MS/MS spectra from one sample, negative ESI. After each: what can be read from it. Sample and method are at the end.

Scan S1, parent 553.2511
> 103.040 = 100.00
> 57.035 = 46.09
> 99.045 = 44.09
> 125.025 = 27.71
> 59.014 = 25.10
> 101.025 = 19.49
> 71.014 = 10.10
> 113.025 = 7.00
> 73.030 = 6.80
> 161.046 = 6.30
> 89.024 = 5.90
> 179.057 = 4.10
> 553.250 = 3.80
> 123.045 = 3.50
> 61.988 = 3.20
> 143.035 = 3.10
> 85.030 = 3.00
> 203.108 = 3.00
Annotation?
Tentative composition C24H41O14-. Collision energy 27.5.
Peak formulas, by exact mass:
57.035 C3H5O-
59.014 C2H3O2-
71.014 C3H3O2-
73.030 C3H5O2-
89.024 C3H5O3-
99.045 C5H7O2-
101.025 C4H5O3-
103.040 C4H7O3-
113.025 C5H5O3-
125.025 C6H5O3-
161.046 C6H9O5-
179.057 C6H11O6-
553.250 C24H41O14- precursor

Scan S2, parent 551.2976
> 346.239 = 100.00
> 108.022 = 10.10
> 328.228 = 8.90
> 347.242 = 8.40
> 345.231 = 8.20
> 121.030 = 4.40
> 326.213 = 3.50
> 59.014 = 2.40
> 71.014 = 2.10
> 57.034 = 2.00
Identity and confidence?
Not annotated. Collision energy 27.5.

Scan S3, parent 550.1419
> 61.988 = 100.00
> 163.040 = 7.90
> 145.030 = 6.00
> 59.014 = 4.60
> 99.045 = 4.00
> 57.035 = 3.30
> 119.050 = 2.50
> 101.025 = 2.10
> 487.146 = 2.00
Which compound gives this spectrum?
Formula only (level 4): ion C21H28NO16-; adduct uncertain. Collision energy 27.5.
Peak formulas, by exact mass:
59.014 C2H3O2-
99.045 C5H7O2-
145.030 C9H5O2-
163.040 C9H7O3-

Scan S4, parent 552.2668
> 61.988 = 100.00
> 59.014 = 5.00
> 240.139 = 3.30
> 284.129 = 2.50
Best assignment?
Level 4: C24H42NO13-. Collision energy 27.5.
Peak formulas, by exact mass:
59.014 C2H3O2-

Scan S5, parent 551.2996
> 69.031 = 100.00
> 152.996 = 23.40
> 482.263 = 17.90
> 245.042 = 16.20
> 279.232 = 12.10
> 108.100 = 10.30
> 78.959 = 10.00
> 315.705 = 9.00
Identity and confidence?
No annotation. Collision energy 27.5.

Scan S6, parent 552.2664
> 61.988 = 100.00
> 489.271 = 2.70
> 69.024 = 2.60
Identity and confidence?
Level 4: C24H42NO13-. Collision energy 27.5.

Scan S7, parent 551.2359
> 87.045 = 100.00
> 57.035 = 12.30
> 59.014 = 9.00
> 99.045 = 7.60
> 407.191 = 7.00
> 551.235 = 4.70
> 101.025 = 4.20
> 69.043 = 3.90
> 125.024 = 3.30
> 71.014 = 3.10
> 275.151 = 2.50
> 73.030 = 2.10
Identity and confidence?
C24H39O14-; most likely C24H40O14 as [M-H]-. No structure assigned. Collision energy 27.5.
Peak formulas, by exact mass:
57.035 C3H5O-
59.014 C2H3O2-
87.045 C4H7O2-
99.045 C5H7O2-
101.025 C4H5O3-
551.235 C24H39O14- precursor

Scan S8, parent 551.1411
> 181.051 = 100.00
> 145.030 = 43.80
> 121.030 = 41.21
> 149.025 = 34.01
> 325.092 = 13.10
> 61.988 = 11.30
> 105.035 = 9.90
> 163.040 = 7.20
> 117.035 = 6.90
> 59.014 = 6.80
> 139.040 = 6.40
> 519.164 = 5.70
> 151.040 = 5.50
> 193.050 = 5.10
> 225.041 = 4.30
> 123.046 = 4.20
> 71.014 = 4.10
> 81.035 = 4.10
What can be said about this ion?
The ion is C25H27O14-. Collision energy 27.5.
Peak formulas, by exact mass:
59.014 C2H3O2-
71.014 C3H3O2-
81.035 C5H5O-
105.035 C7H5O-
117.035 C8H5O-
121.030 C7H5O2-
123.046 C7H7O2-
139.040 C7H7O3-
145.030 C9H5O2-
149.025 C8H5O3-
151.040 C8H7O3-
163.040 C9H7O3-
181.051 C9H9O4-
225.041 C10H9O6-
